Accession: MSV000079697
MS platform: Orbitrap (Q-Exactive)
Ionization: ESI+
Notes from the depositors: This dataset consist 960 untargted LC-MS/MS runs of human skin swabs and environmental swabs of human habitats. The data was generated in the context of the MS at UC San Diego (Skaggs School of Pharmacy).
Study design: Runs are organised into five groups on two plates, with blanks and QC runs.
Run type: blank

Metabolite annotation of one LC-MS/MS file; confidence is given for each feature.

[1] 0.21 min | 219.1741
strong (>30%): 219.1741 [C15H23O+ precursor]
medium (5-30%): 203.1430 [C14H19O+ (CH4 lost)] 205.1613 161.0969 [C11H13O+ (C4H10 lost)] 109.0658 [C7H9O+ (C8H14 lost)] 135.0815 [C9H11O+ (C6H12 lost)] 179.0941 109.1020 [C8H13+ (C7H10O lost)] 119.0867 [C9H11+ (C6H12O lost)] 147.1187 179.1084
weak (<5%): 193.1606 133.0660 [C9H9O+ (C6H14 lost)] 165.0555
The ion is C15H23O+.

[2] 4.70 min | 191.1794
strong (>30%): 135.1168 [C10H15+ (C4H8 lost)] 121.1014 [C9H13+ (C5H10 lost)] 191.1793 [C14H23+ precursor]
medium (5-30%): 107.0858 [C8H11+ (C6H12 lost)] 133.0650 167.9769 105.0702 [C8H9+ (C6H14 lost)] 161.0593 83.0861 [C6H11+ (C8H12 lost)] 139.9822 105.9632 119.0858 [C9H11+ (C5H12 lost)] 136.1200 149.1327 [C11H17+ (C3H6 lost)]
The ion is C14H23+.

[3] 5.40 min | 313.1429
strong (>30%): 91.0547 [C7H7+] 149.0233 [C8H5O3+ (C11H16O lost)]
medium (5-30%): 149.0596 [C9H9O2+ (C10H12O2 lost)] 92.0580 150.0266
[M+H]+ of C19H20O4: Benzyl butyl phthalate, CCCCOC(=O)c1ccccc1C(=O)OCc1ccccc1, or an isomer much like it.
Candidates for C19H20O4 [M+H]+, with the chance of each: Benzyl butyl phthalate, CCCCOC(=O)c1ccccc1C(=O)OCc1ccccc1, p=0.96; other, p=0.04

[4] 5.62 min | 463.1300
strong (>30%): 299.0611 [C16H13NO3S+•] 223.0634 225.0424
medium (5-30%): 300.0617 167.0553 91.0579 [C4H11S+] 355.0694 [C19H10F3N2O2+ (C4H12OS lost)] 224.0641 285.0086 301.0590 [C16H8F3N2O+ (C7H14O2S lost)] 226.0434 356.0703 143.0385 227.0247
The ion is C23H22F3N2O3S+.
